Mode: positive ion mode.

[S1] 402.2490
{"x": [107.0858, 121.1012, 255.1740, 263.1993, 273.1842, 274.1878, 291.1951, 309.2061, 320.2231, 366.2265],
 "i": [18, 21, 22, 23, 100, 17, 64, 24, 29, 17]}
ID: Ion C20H36NO7+, likely [M+H]+ of C20H35NO7; structure open. Class: Carboxylic acids and derivatives. RT 5.5 min.
Peak formulas, by exact mass: 107.0858 C8H11+; 121.1012 C9H13+; 255.1740 C18H23O+; 263.1993 C17H27O2+; 273.1842 C18H25O2+; 291.1951 C18H27O3+; 309.2061 C18H29O4+ loss of C2H7NO3; 320.2231 C19H30NO3+ loss of CH6O4; 366.2265 C20H32NO5+ loss of 2 H2O
Possible structures for C20H35NO7 [M+H]+ (probability): CCC(O)C=CC1OC(C(O)CCCCCCCC(=O)NCC(=O)O)CC1O (in silico) (8%); CCC(O)C=CC(O)C1CC(O)C(CCCCCCCC(=O)NCC(=O)O)O1 (in silico) (3%); other (89%)

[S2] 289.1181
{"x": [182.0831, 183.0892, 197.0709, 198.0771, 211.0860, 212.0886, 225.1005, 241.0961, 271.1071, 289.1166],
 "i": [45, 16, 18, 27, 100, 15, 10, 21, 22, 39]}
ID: Ion C15H17N2O4+, likely [M+H]+ of C15H16N2O4; structure open. RT 3.9 min.
Peak formulas, by exact mass: 182.0831 C12H10N2+•; 197.0709 C12H9N2O+ loss of C3H8O3; 211.0860 C13H11N2O+ loss of C2H6O3; 225.1005 C14H13N2O+ loss of CH2O2 + H2O; 241.0961 C14H13N2O2+ loss of CH4O2; 271.1071 C15H15N2O3+ loss of H2O; 289.1166 C15H17N2O4+ precursor
Possible structures for C15H16N2O4 [M+H]+ (probability): OCC(O)C(O)C(O)c1nccc2c1[nH]c1ccccc12 (in silico) (16%); other (84%)

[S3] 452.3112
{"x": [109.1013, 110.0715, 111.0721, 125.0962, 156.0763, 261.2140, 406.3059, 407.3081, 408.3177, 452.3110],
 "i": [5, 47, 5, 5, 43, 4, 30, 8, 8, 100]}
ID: Ion C24H42N3O5+, likely [M+H]+ of C24H41N3O5; structure open. Class: Carboxylic acids and derivatives. RT 5.6 min.
Peak formulas, by exact mass: 109.1013 C8H13+; 110.0715 C5H8N3+; 125.0962 C8H13O+; 156.0763 C6H10N3O2+; 406.3059 C23H40N3O3+ loss of CH2O2; 452.3110 C24H42N3O5+ precursor
Possible structures for C24H41N3O5 [M+H]+ (probability): O=C(O)CCCCCCCCCCCCCCCCC(=O)NC(Cc1cnc[nH]1)C(=O)O (in silico) (12%); O=C(CCCCCCCC1OC1CCCCCCCCO)NC(Cc1cnc[nH]1)C(=O)O (in silico) (4%); other (84%)

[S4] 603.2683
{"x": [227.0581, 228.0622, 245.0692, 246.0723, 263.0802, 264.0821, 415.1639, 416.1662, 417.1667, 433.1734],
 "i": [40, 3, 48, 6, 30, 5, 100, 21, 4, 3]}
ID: Not annotated. RT 4.8 min.

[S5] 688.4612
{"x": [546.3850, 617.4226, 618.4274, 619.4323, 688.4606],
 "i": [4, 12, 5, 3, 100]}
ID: Ion C35H63N5NaO7+, likely [M+Na]+ of C35H63N5O7; structure open. Class: Peptidomimetics. RT 9.1 min.
Possible structures for C35H63N5O7 [M+Na]+ (probability): CCCCCCCC(C)CC(C)C1OC(=O)C(C)NC(=O)C(C)NC(=O)C(CC(C)C)NC(=O)C(C(C)C)NC(=O)CNC(=O)C1C (in silico) (14%); CC(C)CCCCC(C)(C)CCCC1CC(=O)NCC(=O)NC(C(C)C)C(=O)NC(CC(C)C)C(=O)NC(C)C(=O)NC(C)C(=O)O1 (8%); other (78%)

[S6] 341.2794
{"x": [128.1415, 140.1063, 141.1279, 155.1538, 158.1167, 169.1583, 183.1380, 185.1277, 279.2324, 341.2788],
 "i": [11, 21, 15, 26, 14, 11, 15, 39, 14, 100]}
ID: Tentative composition C19H37N2O3+. RT 6.3 min.
Peak formulas, by exact mass: 140.1063 C8H14NO+; 141.1279 C9H17O+; 155.1538 C9H19N2+; 158.1167 C8H16NO2+; 169.1583 C11H21O+; 183.1380 C11H19O2+; 185.1277 C9H17N2O2+; 279.2324 C18H31O2+ loss of CH6N2O; 341.2788 C19H37N2O3+ precursor

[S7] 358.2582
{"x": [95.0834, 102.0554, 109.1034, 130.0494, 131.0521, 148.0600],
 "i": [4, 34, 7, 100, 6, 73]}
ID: Level 2: C19H35NO5 | [M+H]+ | C(CCC)CCCCCCCCCC(=O)NC(CCC(=O)O)C(=O)O The spectrum does not place double bonds or branches. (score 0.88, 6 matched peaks). RT 8.1 min.
Peak formulas, by exact mass: 102.0554 C4H8NO2+; 130.0494 C5H8NO3+; 148.0600 C5H10NO4+

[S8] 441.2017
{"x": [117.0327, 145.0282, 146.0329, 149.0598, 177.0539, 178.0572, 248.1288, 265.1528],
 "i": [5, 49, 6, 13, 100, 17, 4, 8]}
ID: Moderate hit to Diferuloyl putrescine, COc1cc(C=CC(=O)NCCCCNC(=O)C=Cc2ccc(O)c(OC)c2)ccc1O; C24H28N2O6 as [M+H]+. The formula is firmer than the structure. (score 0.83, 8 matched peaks). RT 5.3 min.
Peak formulas, by exact mass: 117.0327 C8H5O+; 145.0282 C9H5O2+; 149.0598 C9H9O2+; 177.0539 C10H9O3+; 248.1288 C14H18NO3+; 265.1528 C14H21N2O3+

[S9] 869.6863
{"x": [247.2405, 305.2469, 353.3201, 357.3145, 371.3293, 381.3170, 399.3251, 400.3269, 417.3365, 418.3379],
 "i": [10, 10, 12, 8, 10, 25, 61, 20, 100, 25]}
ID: Composition C54H93O8+; not identified further. Class: Prenol lipids. RT 9.8 min.
Peak formulas, by exact mass: 247.2405 C18H31+; 305.2469 C20H33O2+; 353.3201 C26H41+; 357.3145 C25H41O+; 371.3293 C26H43O+; 399.3251 C27H43O2+; 417.3365 C27H45O3+

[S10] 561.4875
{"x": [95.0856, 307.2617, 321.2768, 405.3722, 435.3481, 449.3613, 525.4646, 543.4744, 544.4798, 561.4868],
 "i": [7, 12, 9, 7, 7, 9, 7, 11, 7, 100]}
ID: Composition C36H65O4+; not identified further. RT 8.5 min.
Peak formulas, by exact mass: 95.0856 C7H11+; 307.2617 C20H35O2+; 321.2768 C21H37O2+; 405.3722 C27H49O2+; 435.3481 C27H47O4+; 449.3613 C28H49O4+; 525.4646 C36H61O2+ loss of 2 H2O; 543.4744 C36H63O3+ loss of H2O; 561.4868 C36H65O4+ precursor

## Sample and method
Organism listed for the study: Homo sapiens
Mass spectrometer: maXis
Preparation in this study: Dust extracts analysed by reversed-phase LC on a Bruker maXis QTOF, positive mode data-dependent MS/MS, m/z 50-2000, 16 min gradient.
Project: Mattress Dust
MassIVE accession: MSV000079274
